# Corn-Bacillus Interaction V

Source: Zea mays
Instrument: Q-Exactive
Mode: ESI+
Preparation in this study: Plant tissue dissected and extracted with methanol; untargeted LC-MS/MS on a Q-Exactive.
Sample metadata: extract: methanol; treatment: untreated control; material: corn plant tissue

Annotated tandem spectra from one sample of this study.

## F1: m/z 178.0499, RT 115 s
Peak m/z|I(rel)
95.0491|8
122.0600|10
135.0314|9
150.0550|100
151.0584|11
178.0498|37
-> Ion formula C9H8NO3+; adduct and structure open. Estimated probability 1.00.
Peaks: 178.0498 = C9H8NO3+ (precursor); 150.0550 = C8H8NO2+ loss of CO; 122.0600 = C7H8NO+ loss of C2O2; 95.0491 = C6H7O+ loss of C3HNO2

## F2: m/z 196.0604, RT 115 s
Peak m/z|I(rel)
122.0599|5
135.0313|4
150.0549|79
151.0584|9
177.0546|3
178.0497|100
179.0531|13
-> Ion formula C9H10NO4+; adduct and structure open. Estimated probability 1.00.
Peaks: 178.0497 = C9H8NO3+ loss of H2O; 150.0549 = C8H8NO2+ loss of CH2O2; 122.0599 = C7H8NO+ loss of C2H2O3

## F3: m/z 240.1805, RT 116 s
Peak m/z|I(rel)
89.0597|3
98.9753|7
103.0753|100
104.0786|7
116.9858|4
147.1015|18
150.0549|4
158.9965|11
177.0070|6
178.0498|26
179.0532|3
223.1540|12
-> [M+NH4]+ of C10H22O5: Tetraglyme, COCCOCCOCCOCCOC. Class: Organooxygen compounds. Estimated probability 0.95.
Structure candidates for C10H22O5 [M+NH4]+, most likely first: Tetraglyme, COCCOCCOCCOCCOC: 95%; none of these: 5%
Peaks: 223.1540 = C10H23O5+ loss of NH3; 147.1015 = C7H15O3+ (piece *CCOCCOCCOC); 103.0753 = C5H11O2+ (piece *CCOCCOC)

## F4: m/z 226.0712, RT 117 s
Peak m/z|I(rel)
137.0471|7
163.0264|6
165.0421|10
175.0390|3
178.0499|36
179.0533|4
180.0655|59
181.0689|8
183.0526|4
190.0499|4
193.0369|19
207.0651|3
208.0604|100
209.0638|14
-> C10H12NO5+; most likely C10H11NO5 as [M+H]+. No structure assigned. Estimated probability 0.98.
Structure candidates for C10H11NO5 [M+H]+, most likely first: HM2BOA, COc1ccc2c(c1OC)OC(O)C(=O)N2: 19%; 7-amino-3-hydroxy-4,6-dimethoxy-3H-2-benzofuran-1-one, COc1cc(OC)c2c(c1N)C(=O)OC2O: 3%; none of these: 78%
Peaks: 208.0604 = C10H10NO4+ loss of H2O; 193.0369 = C9H7NO4+•; 180.0655 = C9H10NO3+ loss of CH2O2; 178.0499 = C9H8NO3+ loss of CH4O2

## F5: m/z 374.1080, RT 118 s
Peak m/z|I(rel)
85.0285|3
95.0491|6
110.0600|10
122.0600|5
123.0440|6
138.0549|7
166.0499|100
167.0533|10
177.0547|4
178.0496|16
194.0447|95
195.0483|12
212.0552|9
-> C15H19NO10, [M+H]+: DIMBOA + O-Hex or an isomer (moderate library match). COc1ccc2c(c1)OC(OC1OC(CO)C(O)C(O)C1O)C(=O)N2O. (Organic oxygen compounds / Organooxygen compounds).
Peaks: 212.0552 = C9H10NO5+ loss of C6H10O5; 194.0447 = C9H8NO4+ loss of C6H12O6; 178.0496 = C9H8NO3+ loss of C6H12O7; 166.0499 = C8H8NO3+; 138.0549 = C7H8NO2+; 122.0600 = C7H8NO+; 110.0600 = C6H8NO+; 95.0491 = C6H7O+; 85.0285 = C4H5O2+
